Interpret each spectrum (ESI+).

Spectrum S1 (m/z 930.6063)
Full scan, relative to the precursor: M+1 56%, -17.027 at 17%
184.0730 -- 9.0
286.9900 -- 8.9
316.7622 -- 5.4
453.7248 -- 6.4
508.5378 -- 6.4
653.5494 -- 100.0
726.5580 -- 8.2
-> phosphatidylinositol; PI 40:5; C49H85O13P; [M+NH4]+. RT = 6.9 min Collision energy 23.

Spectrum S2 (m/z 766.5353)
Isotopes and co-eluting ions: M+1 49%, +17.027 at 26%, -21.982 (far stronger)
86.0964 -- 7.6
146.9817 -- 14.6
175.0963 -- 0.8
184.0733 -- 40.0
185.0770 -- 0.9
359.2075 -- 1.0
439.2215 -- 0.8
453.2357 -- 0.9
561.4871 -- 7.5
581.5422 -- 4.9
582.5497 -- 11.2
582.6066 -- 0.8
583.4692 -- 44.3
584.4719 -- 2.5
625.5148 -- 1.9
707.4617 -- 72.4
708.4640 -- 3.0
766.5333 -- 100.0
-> Composition C41H78NNaO8P+; not identified further. Likely class: Glycerophospholipids. Estimated probability 0.98. RT = 6.9 min Collision energy 23.

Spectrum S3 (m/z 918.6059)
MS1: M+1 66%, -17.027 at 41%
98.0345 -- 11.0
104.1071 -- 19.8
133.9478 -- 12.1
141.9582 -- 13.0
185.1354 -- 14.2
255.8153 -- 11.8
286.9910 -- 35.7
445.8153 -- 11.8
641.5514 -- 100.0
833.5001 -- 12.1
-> Level 4: C48H89NO13P+. RT = 6.9 min Collision energy 23.

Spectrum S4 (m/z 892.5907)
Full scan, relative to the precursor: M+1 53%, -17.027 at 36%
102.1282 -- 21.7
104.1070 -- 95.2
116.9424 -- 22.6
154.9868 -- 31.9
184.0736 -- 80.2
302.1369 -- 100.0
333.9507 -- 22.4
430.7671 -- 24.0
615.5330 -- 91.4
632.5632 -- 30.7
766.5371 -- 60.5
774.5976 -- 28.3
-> Composition C46H87NO13P+; not identified further. Likely class: Glycerophospholipids. Another ion of the same compound would help confirm this. Estimated probability 0.93. RT = 6.9 min Collision energy 23.

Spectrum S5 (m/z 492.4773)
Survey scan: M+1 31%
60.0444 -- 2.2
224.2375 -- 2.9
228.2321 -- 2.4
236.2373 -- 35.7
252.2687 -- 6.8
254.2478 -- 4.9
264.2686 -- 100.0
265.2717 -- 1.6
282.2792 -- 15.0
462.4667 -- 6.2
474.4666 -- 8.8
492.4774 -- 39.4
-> ceramide; Cer 32:1;O2; C32H63NO3; [M+H-H2O]+. Sum composition; the individual chains are not resolved. RT = 6.9 min Collision energy 23.

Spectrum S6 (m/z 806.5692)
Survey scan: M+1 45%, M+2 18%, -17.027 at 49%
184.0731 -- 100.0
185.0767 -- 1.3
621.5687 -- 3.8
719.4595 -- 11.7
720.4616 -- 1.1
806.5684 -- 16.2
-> PC 38:6, C46H80NO8P, [M+H]+; phosphatidylcholine by its class-specific fragments. Sum composition; the individual chains are not resolved. RT = 6.9 min Collision energy 23.

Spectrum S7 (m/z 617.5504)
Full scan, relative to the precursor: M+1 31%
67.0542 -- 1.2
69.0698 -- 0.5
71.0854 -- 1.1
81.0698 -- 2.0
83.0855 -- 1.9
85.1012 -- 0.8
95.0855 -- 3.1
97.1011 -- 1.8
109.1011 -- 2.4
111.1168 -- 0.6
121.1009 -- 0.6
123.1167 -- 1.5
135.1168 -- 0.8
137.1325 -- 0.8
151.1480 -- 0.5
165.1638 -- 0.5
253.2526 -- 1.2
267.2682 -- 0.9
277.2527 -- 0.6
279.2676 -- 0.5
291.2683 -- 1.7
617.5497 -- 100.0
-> Composition C40H73O4+; not identified further. Likely class: Glycerolipids. Estimated probability 0.97. RT = 7.0 min Collision energy 23.

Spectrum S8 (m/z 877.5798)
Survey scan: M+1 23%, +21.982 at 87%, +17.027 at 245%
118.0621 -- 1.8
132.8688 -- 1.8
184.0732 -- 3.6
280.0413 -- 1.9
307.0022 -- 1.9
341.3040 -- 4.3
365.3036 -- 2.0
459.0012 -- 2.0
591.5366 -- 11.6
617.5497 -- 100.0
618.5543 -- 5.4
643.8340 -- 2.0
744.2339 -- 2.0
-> [M+H]+ of PI 37:2, C46H85O13P. Estimated probability 0.96. RT = 7.0 min Collision energy 23.

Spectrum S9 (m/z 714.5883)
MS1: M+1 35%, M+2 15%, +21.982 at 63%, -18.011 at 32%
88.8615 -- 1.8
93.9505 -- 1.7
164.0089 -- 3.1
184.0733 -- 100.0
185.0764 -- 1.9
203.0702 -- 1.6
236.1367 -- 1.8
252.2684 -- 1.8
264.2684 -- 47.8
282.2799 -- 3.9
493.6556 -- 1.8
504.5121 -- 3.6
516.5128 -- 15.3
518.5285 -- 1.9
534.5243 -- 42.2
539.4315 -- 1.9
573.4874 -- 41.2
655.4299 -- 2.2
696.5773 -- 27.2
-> Lipid: HexCer 18:1;O2/17:0 (C41H79NO8, [M+H]+). Double-bond positions are not determined. RT = 7.1 min Collision energy 23.

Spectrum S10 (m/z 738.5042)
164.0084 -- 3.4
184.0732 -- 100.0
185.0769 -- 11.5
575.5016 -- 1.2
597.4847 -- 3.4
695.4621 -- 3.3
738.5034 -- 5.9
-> Composition C41H73NO8P+; not identified further. Likely class: Glycerophospholipids. Estimated probability 0.99. RT = 7.1 min Collision energy 23.

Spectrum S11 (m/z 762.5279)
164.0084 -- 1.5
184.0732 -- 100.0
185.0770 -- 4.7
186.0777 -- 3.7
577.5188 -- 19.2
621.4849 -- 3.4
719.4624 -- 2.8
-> Ion C40H77NO10P+, likely [M+H]+ of C40H76NO10P; structure open. Likely class: Glycerophospholipids. Estimated probability 0.99. RT = 7.1 min Collision energy 23.

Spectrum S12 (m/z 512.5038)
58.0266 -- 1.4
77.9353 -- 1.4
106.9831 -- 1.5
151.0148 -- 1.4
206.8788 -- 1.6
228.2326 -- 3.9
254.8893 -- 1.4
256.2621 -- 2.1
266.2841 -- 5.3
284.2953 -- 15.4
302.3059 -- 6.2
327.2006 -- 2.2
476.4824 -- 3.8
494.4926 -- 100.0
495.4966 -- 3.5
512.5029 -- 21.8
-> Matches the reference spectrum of Cer 32:0;O2: C32H65NO3, ion [M+H]+. RT = 7.1 min Collision energy 23.

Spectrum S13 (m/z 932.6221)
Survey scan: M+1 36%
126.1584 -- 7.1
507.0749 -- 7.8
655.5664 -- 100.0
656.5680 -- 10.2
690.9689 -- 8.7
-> PI 40:4, C49H87O13P, [M+NH4]+; phosphatidylinositol by its class-specific fragments. Sum composition; the individual chains are not resolved. RT = 7.2 min Collision energy 23.

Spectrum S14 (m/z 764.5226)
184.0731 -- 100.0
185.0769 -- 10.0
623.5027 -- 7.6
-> Composition C43H75NO8P+; not identified further. Likely class: Glycerophospholipids. Estimated probability 0.99. RT = 7.2 min Collision energy 23.

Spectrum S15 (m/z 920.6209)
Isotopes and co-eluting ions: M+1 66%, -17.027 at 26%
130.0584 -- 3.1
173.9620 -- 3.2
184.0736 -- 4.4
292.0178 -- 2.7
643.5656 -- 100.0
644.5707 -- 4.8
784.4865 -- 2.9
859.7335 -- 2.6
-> Level 3: PI 39:3 | C48H87O13P | [M+NH4]+. Only the total of carbons and double bonds is known. RT = 7.2 min Collision energy 23.

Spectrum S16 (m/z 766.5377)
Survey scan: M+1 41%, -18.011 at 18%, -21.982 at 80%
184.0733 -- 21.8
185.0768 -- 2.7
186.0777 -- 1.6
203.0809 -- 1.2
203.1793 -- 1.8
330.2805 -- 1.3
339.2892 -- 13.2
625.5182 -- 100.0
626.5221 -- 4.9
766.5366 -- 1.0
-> Composition C43H77NO8P+; not identified further. Likely class: Glycerophospholipids. Estimated probability 1.00. RT = 7.2 min Collision energy 23.

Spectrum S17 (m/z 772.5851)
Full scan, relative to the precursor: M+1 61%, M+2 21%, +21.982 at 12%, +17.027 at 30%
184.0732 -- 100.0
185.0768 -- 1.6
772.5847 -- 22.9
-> Tentative composition C43H83NO8P+. RT = 7.3 min Collision energy 23.

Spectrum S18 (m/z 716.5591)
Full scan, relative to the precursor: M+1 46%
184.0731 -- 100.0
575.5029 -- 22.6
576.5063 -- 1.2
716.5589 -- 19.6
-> Ion C40H79NO7P+, likely [M+H]+ of C40H78NO7P; structure open. Likely class: Glycerophospholipids. Estimated probability 0.95. RT = 7.3 min Collision energy 23.

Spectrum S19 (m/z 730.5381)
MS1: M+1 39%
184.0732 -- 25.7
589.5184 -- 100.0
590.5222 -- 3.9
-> Composition C40H77NO8P+; not identified further. Estimated probability 1.00. RT = 7.3 min Collision energy 23.

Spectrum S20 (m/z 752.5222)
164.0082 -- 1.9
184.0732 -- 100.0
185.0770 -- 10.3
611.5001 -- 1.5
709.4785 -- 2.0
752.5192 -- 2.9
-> Composition C40H76NNaO8P+; not identified further. Likely class: Glycerophospholipids. Another ion of the same compound would help confirm this. Estimated probability 0.97. RT = 7.4 min Collision energy 23.

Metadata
Species: Homo sapiens
Instrument: Thermo Orbitrap Exploris 240
Sample: strain: HFF-hTERT fibroblasts; treatment: HCMV infection (TB40/E-GFP); time: 48 hours post infection; material: cultured fibroblast cells; sample source: Primary human fibroblast cells (HFF)
Project: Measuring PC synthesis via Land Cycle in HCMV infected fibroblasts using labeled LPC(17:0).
